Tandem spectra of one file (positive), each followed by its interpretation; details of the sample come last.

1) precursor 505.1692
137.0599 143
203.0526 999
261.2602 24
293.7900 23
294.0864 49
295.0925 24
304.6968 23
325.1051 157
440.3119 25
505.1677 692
Level 2: Hovetrichoside A | C23H30O11 | [M+Na]+ | COc1cc(C(CO)C(OC2OC(CO)C(O)C(O)C2O)c2ccc(O)c(OC)c2)ccc1O Regioisomers cannot be ruled out by MS2. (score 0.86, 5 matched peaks). RT = 2.0 min.
Assigned peaks: 505.1677: C23H30NaO11+ (precursor); 325.1051: C17H18NaO5+; 203.0526: C6H12NaO6+; 137.0599: C8H9O2+

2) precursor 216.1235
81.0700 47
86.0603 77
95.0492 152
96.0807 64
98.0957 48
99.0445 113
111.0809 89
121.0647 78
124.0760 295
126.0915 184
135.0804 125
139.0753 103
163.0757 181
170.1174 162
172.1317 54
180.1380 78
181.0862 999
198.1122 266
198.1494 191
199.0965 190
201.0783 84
Ion formula C10H18NO4+; adduct and structure open. RT = 2.1 min.
Assigned peaks: 199.0965: C10H15O4+; 198.1122: C10H16NO3+; 181.0862: C10H13O3+; 170.1174: C9H16NO2+; 163.0757: C10H11O2+; 139.0753: C8H11O2+; 126.0915: C7H12NO+; 124.0760: C7H10NO+; 121.0647: C8H9O+; 111.0809: C7H11O+; 99.0445: C5H7O2+; 98.0957: C6H12N+; 96.0807: C6H10N+; 95.0492: C6H7O+; 86.0603: C4H8NO+; 81.0700: C6H9+

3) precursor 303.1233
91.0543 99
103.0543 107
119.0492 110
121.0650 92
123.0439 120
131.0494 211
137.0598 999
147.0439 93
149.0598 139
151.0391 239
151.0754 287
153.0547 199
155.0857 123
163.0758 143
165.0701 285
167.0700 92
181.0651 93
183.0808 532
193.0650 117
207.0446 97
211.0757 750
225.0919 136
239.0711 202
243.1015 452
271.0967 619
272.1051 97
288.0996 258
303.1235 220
Ion formula C17H19O5+; adduct and structure open. Class: Stilbenes. RT = 2.0 min.
Assigned peaks: 303.1235: C17H19O5+ (precursor); 288.0996: C16H16O5+•; 271.0967: C16H15O4+; 243.1015: C15H15O3+; 239.0711: C15H11O3+; 225.0919: C15H13O2+; 211.0757: C14H11O2+; 193.0650: C14H9O+; 183.0808: C13H11O+; 181.0651: C13H9O+; 167.0700: C9H11O3+; 165.0701: C13H9+; 163.0758: C10H11O2+; 155.0857: C12H11+; 153.0547: C8H9O3+; 151.0754: C9H11O2+; 151.0391: C8H7O3+; 149.0598: C9H9O2+; 147.0439: C9H7O2+; 137.0598: C8H9O2+; 131.0494: C9H7O+; 123.0439: C7H7O2+; 121.0650: C8H9O+; 119.0492: C8H7O+; 103.0543: C8H7+; 91.0543: C7H7+

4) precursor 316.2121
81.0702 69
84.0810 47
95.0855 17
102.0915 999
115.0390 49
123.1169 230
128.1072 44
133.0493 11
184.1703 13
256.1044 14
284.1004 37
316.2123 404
C16H30NO5+; most likely C16H29NO5 as [M+H]+. No structure assigned. Class: Fatty Acyls. RT = 2.1 min.
Assigned peaks: 316.2123: C16H30NO5+ (precursor); 128.1072: C7H14NO+; 123.1169: C9H15+; 115.0390: C5H7O3+; 102.0915: C5H12NO+; 84.0810: C5H10N+; 81.0702: C6H9+
Chance of each structure for C16H29NO5 [M+H]+: COC(=O)CCC(=O)OCCN1C(C)(C)CC(O)CC1(C)C: 11%; CC1(C)CC(OC(=O)CCCC(=O)O)CC(C)(C)N1CCO (in silico): 3%; COC(=O)CCC(=O)OC1CC(C)(C)N(CCO)C(C)(C)C1 (in silico): 3%; something else: 83%

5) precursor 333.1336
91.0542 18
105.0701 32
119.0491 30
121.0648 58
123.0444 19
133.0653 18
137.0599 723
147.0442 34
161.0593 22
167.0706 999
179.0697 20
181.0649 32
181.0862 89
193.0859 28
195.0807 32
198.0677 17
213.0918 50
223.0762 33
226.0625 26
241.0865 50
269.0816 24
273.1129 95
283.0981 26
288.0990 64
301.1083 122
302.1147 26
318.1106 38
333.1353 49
Ion formula C18H21O6+; adduct and structure open. RT = 2.0 min.
Assigned peaks: 333.1353: C18H21O6+ (precursor); 301.1083: C17H17O5+; 273.1129: C16H17O4+; 241.0865: C15H13O3+; 213.0918: C14H13O2+; 181.0862: C10H13O3+; 167.0706: C9H11O3+; 137.0599: C8H9O2+; 121.0648: C8H9O+

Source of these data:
Study organism: Homo sapiens
Acquired on: Q Exactive
Setting: house
Extract: ethanol
Material: surface swab
Dataset: Homechem LCMS data
